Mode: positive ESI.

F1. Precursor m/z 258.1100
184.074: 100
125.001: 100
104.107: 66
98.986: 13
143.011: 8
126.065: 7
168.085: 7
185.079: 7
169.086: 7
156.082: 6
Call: Composition C8H21NO6P+; not identified further. Class: Glycerophospholipids. Confidence 1.00. It comes off at 53 s.
Peak assignments: 98.986 H4O4P+ loss of C8H17NO2; 104.107 C5H14NO+ loss of C3H7O5P; 125.001 C2H6O4P+ loss of C6H15NO2; 143.011 C2H8O5P+ loss of C6H13NO; 184.074 C5H15NO4P+ loss of C3H6O2

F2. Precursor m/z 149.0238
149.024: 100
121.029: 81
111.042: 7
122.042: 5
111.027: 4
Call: Composition C8H5O3+; not identified further. Possibly formed in the source. Confidence 0.96. It comes off at 271 s.
Peak assignments: 121.029 C7H5O2+ loss of CO; 149.024 C8H5O3+ precursor

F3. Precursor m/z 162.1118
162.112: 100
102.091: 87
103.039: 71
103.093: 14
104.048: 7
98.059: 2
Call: Composition C7H16NO3+; not identified further. Class: Organonitrogen compounds. Confidence 1.00. It comes off at 17 s.
Peak assignments: 102.091 C5H12NO+ loss of C2H4O2; 103.039 C4H7O3+ loss of C3H9N; 162.112 C7H16NO3+ precursor

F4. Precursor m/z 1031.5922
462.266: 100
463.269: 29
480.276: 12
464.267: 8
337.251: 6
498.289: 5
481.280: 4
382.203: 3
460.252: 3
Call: Composition C52H91N2O14S2+; not identified further. Class: Steroids and steroid derivatives. Confidence 1.00. It comes off at 227 s.
Ranked candidates for C26H45NO7S [2M+H]+: 30% Taurocholic acid, CC(CCC(=O)NCCS(=O)(=O)O)C1CCC2C3C(O)CC4CC(O)CCC4(C)C3CC(O)C12C; 3% CC1CC(O)CC2CC(O)C3C(CC(O)C4(C)C(C(C)CCC(=O)NCCS(=O)(=O)O)CCC34)C12; 67% none of these

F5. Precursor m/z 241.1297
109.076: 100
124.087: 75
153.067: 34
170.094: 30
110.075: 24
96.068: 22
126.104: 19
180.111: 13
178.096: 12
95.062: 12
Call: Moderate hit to Anserine, Cn1cncc1CC(N=C(O)CCN)C(=O)O; C10H16N4O3 as [M+H]+. The formula is firmer than the structure. It comes off at 91 s.
Peak assignments: 109.076 C6H9N2+ loss of C4H8N2O3; 124.087 C6H10N3+ loss of C4H7NO3; 153.067 C7H9N2O2+ loss of C3H8N2O

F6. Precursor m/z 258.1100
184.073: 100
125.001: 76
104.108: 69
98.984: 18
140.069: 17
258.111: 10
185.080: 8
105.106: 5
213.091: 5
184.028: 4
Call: Composition C8H21NO6P+; not identified further. Class: Glycerophospholipids. Confidence 1.00. It comes off at 20 s.
Peak assignments: 98.984 H4O4P+ loss of C8H17NO2; 104.108 C5H14NO+ loss of C3H7O5P; 125.001 C2H6O4P+ loss of C6H15NO2; 140.069 C7H10NO2+ loss of CH11O4P; 184.073 C5H15NO4P+ loss of C3H6O2; 258.111 C8H21NO6P+ precursor

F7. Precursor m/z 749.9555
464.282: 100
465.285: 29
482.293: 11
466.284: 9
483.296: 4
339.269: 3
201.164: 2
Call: Not annotated. It comes off at 266 s.

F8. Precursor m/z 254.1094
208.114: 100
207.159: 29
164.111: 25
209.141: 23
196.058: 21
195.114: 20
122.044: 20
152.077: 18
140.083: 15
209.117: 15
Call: Unknown. It comes off at 158 s.

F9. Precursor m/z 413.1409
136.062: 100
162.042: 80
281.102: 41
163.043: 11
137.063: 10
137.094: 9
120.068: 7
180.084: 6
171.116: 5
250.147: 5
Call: Tentative: N6-Threonylcarbamoyladenosine (C15H20N6O8, [M+H]+), OC1C(O)C(CO)OC1n1cnc2c(NC(=O)NC(C(=O)O)C(C)O)ncnc21, or a close isomer. Class: Nucleosides, nucleotides, and analogues > Purine nucleosides. It comes off at 140 s.
Peak assignments: 162.042 C6H4N5O+

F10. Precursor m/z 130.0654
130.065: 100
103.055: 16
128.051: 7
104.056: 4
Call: Composition C9H8N+; not identified further. Possibly formed in the source. Confidence 1.00. It comes off at 55 s.
Peak assignments: 103.055 C8H7+ loss of HCN; 130.065 C9H8N+ precursor

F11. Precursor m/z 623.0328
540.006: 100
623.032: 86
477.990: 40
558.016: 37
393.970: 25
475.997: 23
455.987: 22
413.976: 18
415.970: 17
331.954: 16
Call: No confident match or formula. It comes off at 147 s.

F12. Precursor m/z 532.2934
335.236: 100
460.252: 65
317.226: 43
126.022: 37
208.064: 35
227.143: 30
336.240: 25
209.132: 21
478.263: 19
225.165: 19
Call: Ion C26H46NO8S+, likely [M+H]+ of C26H45NO8S; structure open. Class: Steroids and steroid derivatives. Confidence 0.99. It comes off at 211 s.
Peak assignments: 126.022 C2H8NO3S+; 208.064 C7H14NO4S+; 209.132 C16H17+; 227.143 C16H19O+; 317.226 C24H29+; 335.236 C24H31O+ loss of C2H15NO7S; 460.252 C26H38NO4S+ loss of H8O4; 478.263 C26H40NO5S+ loss of 3 H2O
Ranked candidates for C26H45NO8S [M+H]+: 4% CC(CCC(=O)NCCS(=O)(=O)O)C1CCC2(O)C3C(O)CC4CC(O)CC(O)C4(C)C3CCC12C; 3% CC(CCC(=O)NCCS(=O)(=O)O)C1CCC2C3C(O)C(O)C4CC(O)CCC4(C)C3CC(O)C12C (in silico); 3% CC(CCC(=O)NCCS(=O)(=O)O)C1CCC2C3C(O)CC4CC(O)CC(O)C4(C)C3CC(O)C12C (in silico); 90% none of these

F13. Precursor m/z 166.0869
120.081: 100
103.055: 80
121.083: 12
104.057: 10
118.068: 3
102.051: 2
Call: [M+H]+ of C9H11NO2: Phenylalanine, NC(Cc1ccccc1)C(=O)O. Confidence 0.92. It comes off at 27 s.
Peak assignments: 103.055 C8H7+ loss of CH5NO2; 120.081 C8H10N+ phenylalanine immonium
Ranked candidates for C9H11NO2 [M+H]+: 92% Phenylalanine, NC(Cc1ccccc1)C(=O)O; 8% none of these

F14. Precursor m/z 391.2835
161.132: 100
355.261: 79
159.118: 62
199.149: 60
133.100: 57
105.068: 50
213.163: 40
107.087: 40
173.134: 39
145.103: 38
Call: Ion C24H39O4+, likely [M+H]+ of C24H38O4; structure open. Class: Steroids and steroid derivatives. Confidence 0.79. It comes off at 269 s.
Peak assignments: 133.100 C10H13+; 159.118 C12H15+; 161.132 C12H17+; 199.149 C15H19+ loss of C9H20O4; 213.163 C16H21+ loss of C8H18O4; 355.261 C24H35O2+ loss of 2 H2O
Ranked candidates: 16% CC(CCC(=O)O)C1CCC2C3CC(=O)C4CC(O)CCC4(C)C3CCC12C as [M+H]+; 6% 3beta,7beta-Dihydroxychol-5-en-24-oic Acid, CC(CCC(=O)O)C1CCC2C3C(O)C=C4CC(O)CCC4(C)C3CCC12C as [M+H]+; 4% Muricholic acid, CC(CCC(=O)O)C1CCC2C3C(O)C(O)C4CC(O)CCC4(C)C3CCC12C as [M+H-H2O]+; 4% 12alpha-hydroxy-3-oxo-5beta-cholan-24-oate, CC(CCC(=O)O)C1CCC2C3CCC4CC(=O)CCC4(C)C3CC(O)C12C as [M+H]+; 70% none of these

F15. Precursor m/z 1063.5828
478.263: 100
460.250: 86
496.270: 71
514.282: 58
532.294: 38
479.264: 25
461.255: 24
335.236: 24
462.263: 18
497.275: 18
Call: Composition C52H91N2O16S2+; not identified further. Class: Steroids and steroid derivatives. Confidence 0.94. It comes off at 226 s.

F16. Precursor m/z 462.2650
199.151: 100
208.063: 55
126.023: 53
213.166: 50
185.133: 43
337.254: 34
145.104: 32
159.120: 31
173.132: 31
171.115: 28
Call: Level 3: related to the [M+H-2H2O]+ ion of Taurodeoxycholic acid, CC(CCC(=O)NCCS(=O)(=O)O)C1CCC2C3CCC4CC(O)CCC4(C)C3CC(O)C12C, with -H2 (-2.0157 Da). That gives C26H40NO4S+. The formula is firmer than the structure. It comes off at 219 s.
Peak assignments: 126.023 C2H8NO3S+; 145.104 C8H17S+; 159.120 C9H19S+; 171.115 C13H15+; 173.132 C13H17+; 185.133 C14H17+; 199.151 C12H23S+; 208.063 C7H14NO4S+

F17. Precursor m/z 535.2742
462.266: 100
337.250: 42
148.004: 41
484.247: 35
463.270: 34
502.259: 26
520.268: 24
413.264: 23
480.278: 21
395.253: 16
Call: No confident match or formula. It comes off at 255 s.

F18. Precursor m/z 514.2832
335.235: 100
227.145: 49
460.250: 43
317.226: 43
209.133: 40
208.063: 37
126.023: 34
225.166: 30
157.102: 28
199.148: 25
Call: Composition C26H44NO7S+; not identified further. Confidence 1.00. It comes off at 212 s.
Peak assignments: 126.023 C2H8NO3S+; 157.102 C12H13+; 199.148 C15H19+; 208.063 C7H14NO4S+; 209.133 C16H17+; 225.166 C14H25S+; 317.226 C24H29+ loss of C2H15NO7S; 335.235 C24H31O+ loss of C2H13NO6S; 460.250 C26H38NO4S+ loss of 3 H2O

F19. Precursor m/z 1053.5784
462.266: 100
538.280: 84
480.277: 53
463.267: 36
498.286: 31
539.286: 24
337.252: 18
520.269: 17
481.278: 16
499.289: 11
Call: Composition C52H90N2NaO14S2+; not identified further. Class: Steroids and steroid derivatives. Confidence 1.00. It comes off at 253 s.

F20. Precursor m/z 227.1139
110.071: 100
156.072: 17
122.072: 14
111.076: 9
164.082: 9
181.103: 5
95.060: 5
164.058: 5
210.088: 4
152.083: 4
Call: [M+H]+, C9H14N4O3, c1(CC(N=C(O)CCN)C(=O)O)cnc[nH]1, Carnosine [level 2]. Compound class: Organic acids and derivatives / Peptidomimetics. It comes off at 111 s.
Peak assignments: 95.060 C5H7N2+ loss of C4H8N2O3; 110.071 C5H8N3+ histidine immonium; 122.072 C6H8N3+ loss of C3H7NO3; 164.082 C8H10N3O+ loss of CH5NO2; 210.088 C9H12N3O3+ loss of NH3

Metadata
Source given for the study: animalia
MS platform: maXis
Preparation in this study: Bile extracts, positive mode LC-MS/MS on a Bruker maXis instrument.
Material: bile
Method: positive mode LC-MS/MS, maXis
Study: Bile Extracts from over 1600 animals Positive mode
